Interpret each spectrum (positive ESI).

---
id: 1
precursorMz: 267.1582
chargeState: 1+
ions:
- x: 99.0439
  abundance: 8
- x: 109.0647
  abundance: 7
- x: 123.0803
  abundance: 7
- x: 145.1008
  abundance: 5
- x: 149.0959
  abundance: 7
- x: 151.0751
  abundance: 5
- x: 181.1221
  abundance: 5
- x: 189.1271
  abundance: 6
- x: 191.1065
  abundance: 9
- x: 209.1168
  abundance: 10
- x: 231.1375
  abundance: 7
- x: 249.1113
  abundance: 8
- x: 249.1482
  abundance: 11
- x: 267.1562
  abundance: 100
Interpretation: Not annotated. Elutes at 2.8 min.

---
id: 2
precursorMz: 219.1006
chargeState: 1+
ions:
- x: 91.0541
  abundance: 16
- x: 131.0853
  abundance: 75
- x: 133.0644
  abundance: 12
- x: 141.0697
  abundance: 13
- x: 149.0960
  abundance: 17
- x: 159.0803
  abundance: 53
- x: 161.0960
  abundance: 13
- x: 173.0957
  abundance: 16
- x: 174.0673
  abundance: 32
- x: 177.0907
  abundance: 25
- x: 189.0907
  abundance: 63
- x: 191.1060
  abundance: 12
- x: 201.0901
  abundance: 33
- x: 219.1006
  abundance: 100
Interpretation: Ion formula C13H15O3+; adduct and structure open. Elutes at 2.6 min.
Fragment ions: 91.0541 = C7H7+; 131.0853 = C10H11+ (loss of C3H4O3); 133.0644 = C9H9O+ (loss of C4H6O2); 141.0697 = C11H9+ (loss of C2H6O3); 149.0960 = C10H13O+ (loss of C3H2O2); 159.0803 = C11H11O+ (loss of C2H4O2); 161.0960 = C11H13O+ (loss of C2H2O2); 173.0957 = C12H13O+ (loss of CH2O2); 174.0673 = C11H10O2+•; 177.0907 = C11H13O2+ (loss of C2H2O); 189.0907 = C12H13O2+ (loss of CH2O); 191.1060 = C12H15O2+ (loss of CO); 201.0901 = C13H13O2+ (loss of H2O); 219.1006 = precursor

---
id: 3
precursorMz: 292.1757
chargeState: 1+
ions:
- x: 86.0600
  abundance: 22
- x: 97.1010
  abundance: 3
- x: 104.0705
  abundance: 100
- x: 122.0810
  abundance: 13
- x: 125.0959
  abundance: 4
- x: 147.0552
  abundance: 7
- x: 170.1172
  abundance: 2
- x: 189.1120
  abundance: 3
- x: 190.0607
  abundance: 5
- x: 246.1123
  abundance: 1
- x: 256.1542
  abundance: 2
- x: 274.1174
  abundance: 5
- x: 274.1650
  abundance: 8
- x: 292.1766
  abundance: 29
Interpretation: Likely formula C13H25NO6 ([M+H]+, ion C13H26NO6+). Elutes at 2.4 min.
Ranked candidates for C13H25NO6 [M+H]+: 0.20 O=C(O)CCCCCCCC(=O)NC(CO)(CO)CO (in silico); 0.80 something else
Fragment ions: 86.0600 = C4H8NO+; 104.0705 = C4H10NO2+; 122.0810 = C4H12NO3+; 274.1650 = C13H24NO5+ (loss of H2O); 292.1766 = precursor

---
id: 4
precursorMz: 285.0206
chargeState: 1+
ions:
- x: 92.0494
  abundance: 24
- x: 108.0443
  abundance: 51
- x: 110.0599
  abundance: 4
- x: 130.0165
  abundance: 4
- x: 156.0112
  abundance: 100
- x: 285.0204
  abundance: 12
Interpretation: C10H9ClN4O2S, seen as [M+H]+. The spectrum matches Sulfachloropyridazine, Nc1ccc(S(=O)(=O)Nc2ccc(Cl)nn2)cc1 (MSI level 2). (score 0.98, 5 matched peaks). Elutes at 2.7 min.
Fragment ions: 92.0494 = C6H6N+; 108.0443 = C6H6NO+; 110.0599 = C6H8NO+; 130.0165 = C4H5ClN3+; 156.0112 = C6H6NO2S+; 285.0204 = precursor

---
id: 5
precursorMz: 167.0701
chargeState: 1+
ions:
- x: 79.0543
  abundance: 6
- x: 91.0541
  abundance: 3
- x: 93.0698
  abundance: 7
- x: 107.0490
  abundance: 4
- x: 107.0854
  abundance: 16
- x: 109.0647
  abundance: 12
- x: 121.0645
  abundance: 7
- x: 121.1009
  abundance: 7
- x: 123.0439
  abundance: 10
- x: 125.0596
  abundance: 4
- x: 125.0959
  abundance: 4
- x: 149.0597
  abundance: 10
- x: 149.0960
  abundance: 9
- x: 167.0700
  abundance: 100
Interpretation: Ion formula C9H11O3+; adduct and structure open. Elutes at 2.5 min.
Fragment ions: 79.0543 = C6H7+ (loss of C3H4O3); 91.0541 = C7H7+ (loss of C2H4O3); 93.0698 = C7H9+ (loss of C2H2O3); 107.0490 = C7H7O+ (loss of C2H4O2); 109.0647 = C7H9O+ (loss of C2H2O2); 121.0645 = C8H9O+ (loss of CH2O2); 123.0439 = C7H7O2+ (loss of C2H4O); 125.0596 = C7H9O2+ (loss of C2H2O); 149.0597 = C9H9O2+ (loss of H2O); 167.0700 = precursor

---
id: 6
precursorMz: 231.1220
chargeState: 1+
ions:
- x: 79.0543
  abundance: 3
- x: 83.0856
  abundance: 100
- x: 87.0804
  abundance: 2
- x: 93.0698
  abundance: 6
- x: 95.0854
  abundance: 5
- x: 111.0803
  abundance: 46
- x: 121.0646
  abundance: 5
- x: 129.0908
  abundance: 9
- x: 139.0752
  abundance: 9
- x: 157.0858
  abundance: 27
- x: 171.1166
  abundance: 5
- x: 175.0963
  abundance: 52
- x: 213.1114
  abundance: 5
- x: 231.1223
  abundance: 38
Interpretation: Ion formula C11H19O5+; adduct and structure open. Elutes at 2.6 min.
Ranked candidates for C11H18O5 [M+H]+: 0.24 8-(oxiran-2-ylmethoxy)-8-oxooctanoic acid, O=C(O)CCCCCCC(=O)OCC1CO1; 0.03 O=C1CCCCCCC(=O)OC(CO)CO1 (in silico); 0.73 something else
Fragment ions: 83.0856 = C6H11+; 93.0698 = C7H9+; 95.0854 = C7H11+; 111.0803 = C7H11O+; 121.0646 = C8H9O+; 129.0908 = C7H13O2+; 139.0752 = C8H11O2+ (loss of C3H8O3); 157.0858 = C8H13O3+ (loss of C3H6O2); 175.0963 = C8H15O4+ (loss of C3H4O); 213.1114 = C11H17O4+ (loss of H2O); 231.1223 = precursor

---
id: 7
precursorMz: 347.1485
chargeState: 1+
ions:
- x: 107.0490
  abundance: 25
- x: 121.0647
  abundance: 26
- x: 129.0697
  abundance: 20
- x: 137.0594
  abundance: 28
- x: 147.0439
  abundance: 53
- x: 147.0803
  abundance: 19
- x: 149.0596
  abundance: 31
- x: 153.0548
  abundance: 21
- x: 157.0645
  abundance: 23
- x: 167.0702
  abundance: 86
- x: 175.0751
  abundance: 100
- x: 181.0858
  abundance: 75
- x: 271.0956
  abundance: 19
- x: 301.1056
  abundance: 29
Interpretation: Ion formula C19H23O6+; adduct and structure open. Elutes at 2.5 min.
Fragment ions: 107.0490 = C7H7O+; 121.0647 = C8H9O+; 129.0697 = C10H9+; 137.0594 = C8H9O2+; 147.0439 = C9H7O2+; 147.0803 = C10H11O+; 149.0596 = C9H9O2+; 153.0548 = C8H9O3+; 157.0645 = C11H9O+; 167.0702 = C9H11O3+; 175.0751 = C11H11O2+; 181.0858 = C10H13O3+; 271.0956 = C16H15O4+ (loss of C3H8O2); 301.1056 = C17H17O5+ (loss of C2H6O)

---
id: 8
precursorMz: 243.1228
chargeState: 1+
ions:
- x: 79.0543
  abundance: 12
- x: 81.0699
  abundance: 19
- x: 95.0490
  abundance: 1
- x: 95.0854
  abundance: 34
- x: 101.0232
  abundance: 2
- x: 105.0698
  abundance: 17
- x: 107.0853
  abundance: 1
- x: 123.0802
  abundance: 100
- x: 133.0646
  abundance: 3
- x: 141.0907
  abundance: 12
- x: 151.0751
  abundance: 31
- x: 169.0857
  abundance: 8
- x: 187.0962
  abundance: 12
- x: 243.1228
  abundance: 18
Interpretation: Ion formula C12H19O5+; adduct and structure open. Elutes at 2.4 min.
Fragment ions: 79.0543 = C6H7+; 81.0699 = C6H9+; 95.0854 = C7H11+; 105.0698 = C8H9+; 123.0802 = C8H11O+; 141.0907 = C8H13O2+; 151.0751 = C9H11O2+ (loss of C3H8O3); 169.0857 = C9H13O3+ (loss of C3H6O2); 187.0962 = C9H15O4+ (loss of C3H4O); 243.1228 = precursor

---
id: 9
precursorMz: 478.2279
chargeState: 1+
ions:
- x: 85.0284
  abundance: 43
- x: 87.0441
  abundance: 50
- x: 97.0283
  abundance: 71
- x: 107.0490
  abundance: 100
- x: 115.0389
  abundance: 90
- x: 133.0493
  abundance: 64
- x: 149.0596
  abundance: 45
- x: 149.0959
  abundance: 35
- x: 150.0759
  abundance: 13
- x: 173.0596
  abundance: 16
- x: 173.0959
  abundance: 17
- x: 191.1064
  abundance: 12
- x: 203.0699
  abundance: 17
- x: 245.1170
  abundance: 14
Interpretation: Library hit: CC(CCc1ccc(O)cc1)OC1OC(COC2OCC(O)(CO)C2O)C(O)C(O)C1O; C21H32O11; [M+NH4]+. Stereochemistry is not determined. Elutes at 2.6 min.
Fragment ions: 85.0284 = C4H5O2+; 87.0441 = C4H7O2+; 97.0283 = C5H5O2+; 107.0490 = C7H7O+; 115.0389 = C5H7O3+; 133.0493 = C5H9O4+; 149.0596 = C9H9O2+; 149.0959 = C10H13O+; 150.0759 = C5H12NO4+; 173.0596 = C11H9O2+; 173.0959 = C12H13O+; 191.1064 = C12H15O2+; 203.0699 = C12H11O3+; 245.1170 = C15H17O3+

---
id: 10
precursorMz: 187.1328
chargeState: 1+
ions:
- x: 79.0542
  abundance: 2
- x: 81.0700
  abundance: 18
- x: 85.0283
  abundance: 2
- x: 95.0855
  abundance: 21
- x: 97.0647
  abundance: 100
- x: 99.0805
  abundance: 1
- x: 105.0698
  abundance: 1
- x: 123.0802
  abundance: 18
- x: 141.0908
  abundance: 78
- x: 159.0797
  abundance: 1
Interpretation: Ion formula C10H19O3+; adduct and structure open. Elutes at 2.7 min.
Fragment ions: 81.0700 = C6H9+; 95.0855 = C7H11+ (loss of C3H8O3); 97.0647 = C6H9O+ (loss of C4H10O2); 123.0802 = C8H11O+ (loss of C2H8O2); 141.0908 = C8H13O2+ (loss of C2H6O)

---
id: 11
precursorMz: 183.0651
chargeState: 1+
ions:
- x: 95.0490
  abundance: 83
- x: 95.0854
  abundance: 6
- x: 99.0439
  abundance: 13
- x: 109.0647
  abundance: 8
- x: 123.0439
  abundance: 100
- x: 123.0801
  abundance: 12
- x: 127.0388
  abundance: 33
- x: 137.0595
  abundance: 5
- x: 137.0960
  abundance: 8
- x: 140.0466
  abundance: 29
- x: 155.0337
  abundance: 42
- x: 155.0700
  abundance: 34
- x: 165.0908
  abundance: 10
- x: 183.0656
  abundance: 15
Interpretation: Likely formula C9H10O4 ([M+H]+, ion C9H11O4+). Elutes at 2.7 min.
Ranked candidates for C9H10O4 [M+H]+: 0.28 Syringaldehyde, COc1cc(C=O)cc(OC)c1O; 0.03 5-hydroxy-2,4-dimethoxybenzaldehyde, COc1cc(OC)c(C=O)cc1O; 0.03 4-hydroxy-2,5-dimethoxybenzaldehyde, COc1cc(C=O)c(OC)cc1O; 0.66 something else
Fragment ions: 95.0490 = C6H7O+ (loss of C3H4O3); 95.0854 = C7H11+ (loss of C2O4); 99.0439 = C5H7O2+ (loss of C4H4O2); 109.0647 = C7H9O+ (loss of C2H2O3); 123.0439 = C7H7O2+ (loss of C2H4O2); 127.0388 = C6H7O3+ (loss of C3H4O); 137.0595 = C8H9O2+ (loss of CH2O2); 140.0466 = C7H8O3+•; 155.0337 = C7H7O4+ (loss of C2H4); 155.0700 = C8H11O3+ (loss of CO); 183.0656 = precursor

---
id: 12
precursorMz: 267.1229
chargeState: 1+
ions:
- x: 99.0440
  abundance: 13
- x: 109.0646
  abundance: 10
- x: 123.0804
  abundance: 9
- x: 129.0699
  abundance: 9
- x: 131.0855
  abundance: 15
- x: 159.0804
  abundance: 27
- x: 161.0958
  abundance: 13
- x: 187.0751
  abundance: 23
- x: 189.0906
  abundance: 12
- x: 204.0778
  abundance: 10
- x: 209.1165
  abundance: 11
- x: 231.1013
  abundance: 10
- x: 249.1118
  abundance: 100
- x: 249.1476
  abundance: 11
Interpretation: Ion formula C14H19O5+; adduct and structure open. Elutes at 2.7 min.
Fragment ions: 99.0440 = C5H7O2+; 109.0646 = C7H9O+; 123.0804 = C8H11O+; 129.0699 = C10H9+; 131.0855 = C10H11+; 159.0804 = C11H11O+; 161.0958 = C11H13O+; 187.0751 = C12H11O2+ (loss of C2H8O3); 189.0906 = C12H13O2+ (loss of C2H6O3); 204.0778 = C12H12O3+•; 209.1165 = C12H17O3+ (loss of C2H2O2); 231.1013 = C14H15O3+ (loss of 2 H2O); 249.1118 = C14H17O4+ (loss of H2O)

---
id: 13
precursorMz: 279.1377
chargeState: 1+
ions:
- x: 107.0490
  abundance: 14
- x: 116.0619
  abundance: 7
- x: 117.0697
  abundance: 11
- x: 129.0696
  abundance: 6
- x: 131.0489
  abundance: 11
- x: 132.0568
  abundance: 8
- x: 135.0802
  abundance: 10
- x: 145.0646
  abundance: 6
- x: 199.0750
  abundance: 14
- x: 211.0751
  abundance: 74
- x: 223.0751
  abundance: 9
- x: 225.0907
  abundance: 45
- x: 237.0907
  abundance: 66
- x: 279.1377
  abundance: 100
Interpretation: Ion formula C19H19O2+; adduct and structure open. Elutes at 2.7 min.
Fragment ions: 107.0490 = C7H7O+; 117.0697 = C9H9+; 129.0696 = C10H9+; 131.0489 = C9H7O+; 132.0568 = C9H8O+•; 145.0646 = C10H9O+; 199.0750 = C13H11O2+ (loss of C6H8); 211.0751 = C14H11O2+ (loss of C5H8); 223.0751 = C15H11O2+ (loss of C4H8); 225.0907 = C15H13O2+ (loss of C4H6); 237.0907 = C16H13O2+ (loss of C3H6); 279.1377 = precursor

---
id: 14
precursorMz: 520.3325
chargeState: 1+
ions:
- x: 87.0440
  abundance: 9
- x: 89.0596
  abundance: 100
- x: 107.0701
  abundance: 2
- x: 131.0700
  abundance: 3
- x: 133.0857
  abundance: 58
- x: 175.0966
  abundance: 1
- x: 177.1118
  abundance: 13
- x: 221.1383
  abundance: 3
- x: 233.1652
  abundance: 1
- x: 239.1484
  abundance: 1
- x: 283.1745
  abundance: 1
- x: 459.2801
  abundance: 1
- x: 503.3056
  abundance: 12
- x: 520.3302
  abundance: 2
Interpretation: undecaethylene glycol, C22H46O12, [M+NH4]+, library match (level 2). SMILES C(COCCO)OCCOCCOCCOCCOCCOCCOCCOCCOCCO. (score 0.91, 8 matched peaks). Elutes at 2.8 min.
Fragment ions: 87.0440 = C4H7O2+; 89.0596 = C4H9O2+; 131.0700 = C6H11O3+; 133.0857 = C6H13O3+; 175.0966 = C8H15O4+; 177.1118 = C8H17O4+; 221.1383 = C10H21O5+; 503.3056 = C22H47O12+ (loss of NH3); 520.3302 = precursor

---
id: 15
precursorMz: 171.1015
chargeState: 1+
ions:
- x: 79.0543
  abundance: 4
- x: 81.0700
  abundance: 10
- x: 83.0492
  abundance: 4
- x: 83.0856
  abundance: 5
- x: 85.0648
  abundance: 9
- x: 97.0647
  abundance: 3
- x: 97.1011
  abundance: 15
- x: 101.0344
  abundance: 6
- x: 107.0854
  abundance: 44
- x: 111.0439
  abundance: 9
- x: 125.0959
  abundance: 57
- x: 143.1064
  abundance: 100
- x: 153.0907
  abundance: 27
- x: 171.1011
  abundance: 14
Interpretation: Ion formula C9H15O3+; adduct and structure open. Elutes at 2.6 min.
Fragment ions: 79.0543 = C6H7+ (loss of C3H8O3); 81.0700 = C6H9+ (loss of C3H6O3); 83.0492 = C5H7O+ (loss of C4H8O2); 83.0856 = C6H11+ (loss of C3H4O3); 85.0648 = C5H9O+ (loss of C4H6O2); 97.1011 = C7H13+ (loss of C2H2O3); 107.0854 = C8H11+ (loss of CH2O2 + H2O); 111.0439 = C6H7O2+ (loss of C3H8O); 143.1064 = C8H15O2+ (loss of CO); 153.0907 = C9H13O2+ (loss of H2O); 171.1011 = precursor

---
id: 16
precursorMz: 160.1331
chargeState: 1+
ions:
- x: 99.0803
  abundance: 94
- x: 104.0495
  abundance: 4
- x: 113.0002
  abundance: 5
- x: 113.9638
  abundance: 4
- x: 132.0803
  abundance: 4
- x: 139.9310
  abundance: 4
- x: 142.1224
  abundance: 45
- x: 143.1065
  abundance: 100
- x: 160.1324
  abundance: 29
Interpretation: Ion formula C8H18NO2+; adduct and structure open. Elutes at 2.4 min.
Fragment ions: 99.0803 = C6H11O+ (loss of C2H7NO); 142.1224 = C8H16NO+ (loss of H2O); 143.1065 = C8H15O2+ (loss of NH3); 160.1324 = precursor

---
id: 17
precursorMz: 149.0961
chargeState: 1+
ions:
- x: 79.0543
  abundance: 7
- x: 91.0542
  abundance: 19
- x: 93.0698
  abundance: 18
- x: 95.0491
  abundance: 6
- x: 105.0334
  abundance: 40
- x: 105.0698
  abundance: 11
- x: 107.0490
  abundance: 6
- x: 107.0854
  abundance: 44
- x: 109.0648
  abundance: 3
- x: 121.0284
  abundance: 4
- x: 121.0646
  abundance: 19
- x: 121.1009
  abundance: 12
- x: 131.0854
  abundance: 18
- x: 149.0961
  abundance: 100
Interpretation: Ion formula C10H13O+; adduct and structure open. Elutes at 2.4 min.
Fragment ions: 79.0543 = C6H7+ (loss of C4H6O); 91.0542 = C7H7+ (loss of C3H6O); 93.0698 = C7H9+ (loss of C3H4O); 95.0491 = C6H7O+ (loss of C4H6); 105.0334 = C7H5O+ (loss of C3H8); 105.0698 = C8H9+ (loss of C2H4O); 107.0490 = C7H7O+ (loss of C3H6); 107.0854 = C8H11+ (loss of C2H2O); 109.0648 = C7H9O+ (loss of C3H4); 121.0646 = C8H9O+ (loss of C2H4); 121.1009 = C9H13+ (loss of CO); 131.0854 = C10H11+ (loss of H2O); 149.0961 = precursor

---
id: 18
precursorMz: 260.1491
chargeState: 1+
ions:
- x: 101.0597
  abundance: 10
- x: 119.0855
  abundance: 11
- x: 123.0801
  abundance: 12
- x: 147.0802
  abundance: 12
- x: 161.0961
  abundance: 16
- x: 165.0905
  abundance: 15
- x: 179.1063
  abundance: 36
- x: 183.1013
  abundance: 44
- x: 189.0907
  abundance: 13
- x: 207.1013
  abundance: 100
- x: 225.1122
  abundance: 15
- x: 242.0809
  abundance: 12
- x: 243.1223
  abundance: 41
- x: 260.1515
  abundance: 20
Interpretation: Ion formula C12H22NO5+; adduct and structure open. Elutes at 2.8 min.
Fragment ions: 101.0597 = C5H9O2+; 119.0855 = C9H11+; 123.0801 = C8H11O+; 147.0802 = C10H11O+; 161.0961 = C11H13O+ (loss of CH9NO4); 165.0905 = C10H13O2+ (loss of C2H9NO3); 179.1063 = C11H15O2+ (loss of CH7NO3); 183.1013 = C10H15O3+ (loss of C2H7NO2); 189.0907 = C12H13O2+ (loss of H9NO3); 207.1013 = C12H15O3+ (loss of 2 H2O + NH3); 225.1122 = C12H17O4+ (loss of H2O + NH3); 243.1223 = C12H19O5+ (loss of NH3); 260.1515 = precursor

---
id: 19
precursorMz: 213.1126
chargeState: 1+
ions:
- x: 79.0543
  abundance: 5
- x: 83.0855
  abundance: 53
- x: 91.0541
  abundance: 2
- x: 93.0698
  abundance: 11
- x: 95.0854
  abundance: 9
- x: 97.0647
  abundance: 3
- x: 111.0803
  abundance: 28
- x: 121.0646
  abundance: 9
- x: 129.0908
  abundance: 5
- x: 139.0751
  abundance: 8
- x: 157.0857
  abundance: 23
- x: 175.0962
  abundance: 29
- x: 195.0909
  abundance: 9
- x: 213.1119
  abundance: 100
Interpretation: Ion formula C11H17O4+; adduct and structure open. Elutes at 2.6 min.
Ranked candidates: 0.26 8-oxo-8-prop-2-ynoxyoctanoic acid, C#CCOC(=O)CCCCCCC(=O)O as [M+H]+; 0.12 8-(oxiran-2-ylmethoxy)-8-oxooctanoic acid, O=C(O)CCCCCCC(=O)OCC1CO1 as [M+H-H2O]+; 0.62 something else
Fragment ions: 79.0543 = C6H7+; 83.0855 = C6H11+; 93.0698 = C7H9+; 95.0854 = C7H11+; 97.0647 = C6H9O+; 111.0803 = C7H11O+; 121.0646 = C8H9O+ (loss of C3H8O3); 129.0908 = C7H13O2+ (loss of C4H4O2); 139.0751 = C8H11O2+ (loss of C3H6O2); 157.0857 = C8H13O3+ (loss of C3H4O); 175.0962 = C8H15O4+ (loss of C3H2); 213.1119 = precursor

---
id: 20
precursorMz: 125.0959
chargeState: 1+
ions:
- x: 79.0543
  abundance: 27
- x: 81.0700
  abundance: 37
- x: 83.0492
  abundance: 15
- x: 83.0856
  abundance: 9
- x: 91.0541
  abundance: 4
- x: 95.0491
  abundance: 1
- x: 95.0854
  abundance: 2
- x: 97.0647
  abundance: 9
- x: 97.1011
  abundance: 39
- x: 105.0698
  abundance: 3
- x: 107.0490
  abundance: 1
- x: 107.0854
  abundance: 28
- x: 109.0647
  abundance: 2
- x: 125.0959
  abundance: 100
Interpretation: Ion formula C8H13O+; adduct and structure open. May be an in-source fragment. Elutes at 2.7 min.
Fragment ions: 79.0543 = C6H7+ (loss of C2H6O); 81.0700 = C6H9+ (loss of C2H4O); 83.0492 = C5H7O+ (loss of C3H6); 83.0856 = C6H11+ (loss of C2H2O); 91.0541 = C7H7+ (loss of CH6O); 95.0854 = C7H11+ (loss of CH2O); 97.0647 = C6H9O+ (loss of C2H4); 97.1011 = C7H13+ (loss of CO); 107.0854 = C8H11+ (loss of H2O); 109.0647 = C7H9O+ (loss of CH4)

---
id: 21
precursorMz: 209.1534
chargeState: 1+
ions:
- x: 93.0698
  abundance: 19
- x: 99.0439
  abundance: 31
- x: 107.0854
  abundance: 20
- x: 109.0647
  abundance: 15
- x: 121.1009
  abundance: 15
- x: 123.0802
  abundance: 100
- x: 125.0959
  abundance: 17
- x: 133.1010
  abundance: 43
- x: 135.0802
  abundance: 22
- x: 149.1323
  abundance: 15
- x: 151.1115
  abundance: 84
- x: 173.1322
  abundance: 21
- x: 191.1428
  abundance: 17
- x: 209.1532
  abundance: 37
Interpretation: Ion formula C13H21O2+; adduct and structure open. Elutes at 2.7 min.
Fragment ions: 93.0698 = C7H9+; 99.0439 = C5H7O2+; 107.0854 = C8H11+; 109.0647 = C7H9O+; 121.1009 = C9H13+ (loss of C4H8O2); 123.0802 = C8H11O+ (loss of C5H10O); 133.1010 = C10H13+ (loss of C3H8O2); 149.1323 = C11H17+ (loss of C2H4O2); 151.1115 = C10H15O+ (loss of C3H6O); 173.1322 = C13H17+ (loss of 2 H2O); 191.1428 = C13H19O+ (loss of H2O); 209.1532 = precursor

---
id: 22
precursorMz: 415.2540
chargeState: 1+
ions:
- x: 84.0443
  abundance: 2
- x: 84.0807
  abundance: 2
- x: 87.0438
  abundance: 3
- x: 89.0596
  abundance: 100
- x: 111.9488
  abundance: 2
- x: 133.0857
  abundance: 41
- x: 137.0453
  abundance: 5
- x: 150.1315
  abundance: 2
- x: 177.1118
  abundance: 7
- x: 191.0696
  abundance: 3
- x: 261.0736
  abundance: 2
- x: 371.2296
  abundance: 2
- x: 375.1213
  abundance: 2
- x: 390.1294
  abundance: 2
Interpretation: [M+H]+ of C18H38O10: Nonaethylene glycol, OCCOCCOCCOCCOCCOCCOCCOCCOCCO. Elutes at 2.6 min.
Ranked candidates for C18H38O10 [M+H]+: 0.90 Nonaethylene glycol, OCCOCCOCCOCCOCCOCCOCCOCCOCCO; 0.10 something else
Fragment ions: 89.0596 = C4H9O2+; 133.0857 = C6H13O3+; 137.0453 = C4H9O5+; 177.1118 = C8H17O4+

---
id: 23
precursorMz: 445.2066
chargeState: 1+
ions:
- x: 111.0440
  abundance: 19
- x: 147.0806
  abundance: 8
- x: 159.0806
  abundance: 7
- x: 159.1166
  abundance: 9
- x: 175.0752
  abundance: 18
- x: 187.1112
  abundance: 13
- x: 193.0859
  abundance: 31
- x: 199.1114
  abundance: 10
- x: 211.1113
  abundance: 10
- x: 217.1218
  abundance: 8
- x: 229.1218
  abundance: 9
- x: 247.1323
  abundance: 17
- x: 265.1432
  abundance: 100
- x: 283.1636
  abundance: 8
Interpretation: C21H32O10, [M+H]+: CC(C=CC1(O)C2(C)COC1(C)CC(OC1OC(CO)C(O)C(O)C1O)C2)=CC(=O)O or an isomer (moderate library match). Elutes at 2.5 min.
Fragment ions: 111.0440 = C6H7O2+; 147.0806 = C10H11O+; 159.0806 = C11H11O+; 159.1166 = C12H15+; 175.0752 = C11H11O2+; 187.1112 = C13H15O+; 193.0859 = C11H13O3+; 199.1114 = C14H15O+; 211.1113 = C15H15O+; 217.1218 = C14H17O2+; 229.1218 = C15H17O2+; 247.1323 = C15H19O3+; 265.1432 = C15H21O4+

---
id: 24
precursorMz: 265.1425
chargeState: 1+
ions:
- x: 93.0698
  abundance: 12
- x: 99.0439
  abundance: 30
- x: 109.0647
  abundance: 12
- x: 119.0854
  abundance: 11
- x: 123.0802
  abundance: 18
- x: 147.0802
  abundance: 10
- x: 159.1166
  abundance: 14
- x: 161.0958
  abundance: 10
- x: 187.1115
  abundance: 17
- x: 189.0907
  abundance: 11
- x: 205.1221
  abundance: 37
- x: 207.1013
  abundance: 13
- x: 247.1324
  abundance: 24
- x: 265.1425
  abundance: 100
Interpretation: Ion formula C15H21O4+; adduct and structure open. Elutes at 2.8 min.
Fragment ions: 93.0698 = C7H9+; 99.0439 = C5H7O2+; 109.0647 = C7H9O+; 119.0854 = C9H11+; 123.0802 = C8H11O+; 147.0802 = C10H11O+; 159.1166 = C12H15+; 161.0958 = C11H13O+; 187.1115 = C13H15O+ (loss of C2H6O3); 189.0907 = C12H13O2+ (loss of C3H8O2); 205.1221 = C13H17O2+ (loss of C2H4O2); 207.1013 = C12H15O3+ (loss of C3H6O); 247.1324 = C15H19O3+ (loss of H2O); 265.1425 = precursor

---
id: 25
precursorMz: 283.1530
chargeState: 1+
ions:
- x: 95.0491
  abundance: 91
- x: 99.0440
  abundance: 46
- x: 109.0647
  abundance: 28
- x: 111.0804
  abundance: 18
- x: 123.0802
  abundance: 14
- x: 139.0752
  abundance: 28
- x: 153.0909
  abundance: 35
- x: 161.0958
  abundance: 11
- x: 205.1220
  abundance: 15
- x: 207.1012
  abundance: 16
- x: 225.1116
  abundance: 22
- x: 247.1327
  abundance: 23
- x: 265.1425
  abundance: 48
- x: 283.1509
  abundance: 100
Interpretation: Unknown. Elutes at 2.7 min.

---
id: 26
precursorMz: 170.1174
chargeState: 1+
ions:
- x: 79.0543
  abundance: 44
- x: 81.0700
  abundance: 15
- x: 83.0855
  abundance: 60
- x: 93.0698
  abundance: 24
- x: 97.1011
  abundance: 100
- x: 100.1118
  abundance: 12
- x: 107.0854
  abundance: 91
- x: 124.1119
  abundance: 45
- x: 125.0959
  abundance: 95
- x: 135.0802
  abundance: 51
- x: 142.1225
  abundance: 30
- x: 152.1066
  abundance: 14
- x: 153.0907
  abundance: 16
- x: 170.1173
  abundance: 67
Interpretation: Ion formula C9H16NO2+; adduct and structure open. Elutes at 2.5 min.
Fragment ions: 79.0543 = C6H7+ (loss of C3H9NO2); 81.0700 = C6H9+ (loss of C3H7NO2); 83.0855 = C6H11+ (loss of C3H5NO2); 93.0698 = C7H9+ (loss of C2H7NO2); 97.1011 = C7H13+ (loss of C2H3NO2); 100.1118 = C6H14N+ (loss of C3H2O2); 107.0854 = C8H11+ (loss of CH5NO2); 124.1119 = C8H14N+ (loss of CH2O2); 142.1225 = C8H16NO+ (loss of CO); 152.1066 = C9H14NO+ (loss of H2O); 153.0907 = C9H13O2+ (loss of NH3); 170.1173 = precursor

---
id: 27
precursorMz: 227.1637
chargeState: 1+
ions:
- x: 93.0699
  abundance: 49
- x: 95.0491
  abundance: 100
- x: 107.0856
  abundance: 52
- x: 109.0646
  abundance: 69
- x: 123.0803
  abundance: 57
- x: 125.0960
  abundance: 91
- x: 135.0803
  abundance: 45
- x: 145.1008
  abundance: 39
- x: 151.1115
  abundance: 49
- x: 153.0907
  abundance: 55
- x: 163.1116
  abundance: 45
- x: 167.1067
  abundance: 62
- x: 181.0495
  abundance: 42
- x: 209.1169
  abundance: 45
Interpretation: Likely formula C13H22O3 ([M+H]+, ion C13H23O3+). Elutes at 2.7 min.
Ranked candidates for C13H22O3 [M+H]+: 0.10 CC1=CC(O)CC(C)(C)C1(O)C=CC(C)O; 0.90 something else
Fragment ions: 93.0699 = C7H9+; 95.0491 = C6H7O+; 107.0856 = C8H11+; 109.0646 = C7H9O+; 123.0803 = C8H11O+; 145.1008 = C11H13+ (loss of C2H10O3); 151.1115 = C10H15O+ (loss of C3H8O2); 153.0907 = C9H13O2+ (loss of C4H10O); 163.1116 = C11H15O+ (loss of C2H8O2); 167.1067 = C10H15O2+ (loss of C3H8O)

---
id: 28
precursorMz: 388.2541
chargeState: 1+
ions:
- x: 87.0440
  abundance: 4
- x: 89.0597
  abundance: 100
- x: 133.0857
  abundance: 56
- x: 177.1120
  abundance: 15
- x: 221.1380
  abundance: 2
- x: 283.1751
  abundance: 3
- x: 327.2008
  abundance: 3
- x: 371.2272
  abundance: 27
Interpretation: [M+NH4]+ of C16H34O9: Octaethylene glycol, OCCOCCOCCOCCOCCOCCOCCOCCO. Likely class: Organooxygen compounds. Elutes at 2.4 min.
Ranked candidates for C16H34O9 [M+NH4]+: 0.92 Octaethylene glycol, OCCOCCOCCOCCOCCOCCOCCOCCO; 0.08 something else
Fragment ions: 87.0440 = C4H7O2+; 89.0597 = C4H9O2+; 133.0857 = C6H13O3+; 177.1120 = C8H17O4+; 371.2272 = C16H35O9+ (loss of NH3)

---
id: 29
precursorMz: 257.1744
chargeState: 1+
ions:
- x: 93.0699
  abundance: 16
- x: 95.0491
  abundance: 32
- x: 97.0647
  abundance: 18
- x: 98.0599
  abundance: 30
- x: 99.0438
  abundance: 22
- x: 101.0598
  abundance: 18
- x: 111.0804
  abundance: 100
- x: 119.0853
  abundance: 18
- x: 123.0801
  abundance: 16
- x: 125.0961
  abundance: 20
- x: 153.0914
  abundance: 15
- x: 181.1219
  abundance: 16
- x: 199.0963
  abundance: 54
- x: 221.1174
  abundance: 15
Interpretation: Ion formula C14H25O4+; adduct and structure open. Elutes at 2.5 min.
Fragment ions: 93.0699 = C7H9+; 95.0491 = C6H7O+; 97.0647 = C6H9O+; 99.0438 = C5H7O2+; 101.0598 = C5H9O2+; 111.0804 = C7H11O+; 119.0853 = C9H11+; 123.0801 = C8H11O+; 153.0914 = C9H13O2+; 181.1219 = C11H17O2+ (loss of C3H8O2); 199.0963 = C10H15O4+ (loss of C4H10)

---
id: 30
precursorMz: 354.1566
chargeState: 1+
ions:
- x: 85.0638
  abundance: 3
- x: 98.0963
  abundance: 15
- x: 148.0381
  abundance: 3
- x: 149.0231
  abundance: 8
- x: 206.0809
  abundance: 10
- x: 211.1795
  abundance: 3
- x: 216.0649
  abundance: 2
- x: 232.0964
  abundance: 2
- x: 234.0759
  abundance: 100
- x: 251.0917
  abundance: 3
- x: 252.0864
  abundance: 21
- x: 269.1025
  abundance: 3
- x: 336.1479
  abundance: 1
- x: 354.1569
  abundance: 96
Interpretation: Unknown. Elutes at 2.5 min.

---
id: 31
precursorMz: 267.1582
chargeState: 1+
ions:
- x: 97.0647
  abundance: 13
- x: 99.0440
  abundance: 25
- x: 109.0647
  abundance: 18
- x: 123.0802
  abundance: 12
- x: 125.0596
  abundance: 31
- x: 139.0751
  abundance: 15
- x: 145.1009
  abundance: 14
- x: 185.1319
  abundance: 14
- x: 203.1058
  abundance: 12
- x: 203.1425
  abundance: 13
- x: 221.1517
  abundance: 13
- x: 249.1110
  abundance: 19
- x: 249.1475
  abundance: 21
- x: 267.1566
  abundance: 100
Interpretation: No annotation. Elutes at 2.6 min.

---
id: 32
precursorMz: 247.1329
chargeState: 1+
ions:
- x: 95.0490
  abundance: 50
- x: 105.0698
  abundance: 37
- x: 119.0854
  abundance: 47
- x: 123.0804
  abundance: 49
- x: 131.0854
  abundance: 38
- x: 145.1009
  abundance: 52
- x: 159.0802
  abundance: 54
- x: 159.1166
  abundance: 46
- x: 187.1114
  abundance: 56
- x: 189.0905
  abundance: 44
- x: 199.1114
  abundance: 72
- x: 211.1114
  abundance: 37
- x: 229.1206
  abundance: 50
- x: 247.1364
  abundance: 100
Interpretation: Unknown. Elutes at 2.5 min.

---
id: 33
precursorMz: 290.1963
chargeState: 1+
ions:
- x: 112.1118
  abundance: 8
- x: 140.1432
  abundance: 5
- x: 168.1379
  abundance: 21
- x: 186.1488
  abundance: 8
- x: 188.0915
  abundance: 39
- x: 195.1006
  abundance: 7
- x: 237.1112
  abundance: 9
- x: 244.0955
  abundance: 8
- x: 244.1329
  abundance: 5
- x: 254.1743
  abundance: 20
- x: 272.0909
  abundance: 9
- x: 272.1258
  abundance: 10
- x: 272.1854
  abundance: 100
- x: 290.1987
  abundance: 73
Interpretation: Unassigned. Elutes at 2.5 min.

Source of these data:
Organism listed for the study: Homo sapiens
Mass spectrometer: Q Exactive
Study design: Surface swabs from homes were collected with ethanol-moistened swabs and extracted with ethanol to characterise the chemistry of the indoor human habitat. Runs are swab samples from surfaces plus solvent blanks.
Setting: house
Material: surface swab
Extract: ethanol
Dataset: Homechem LCMS data
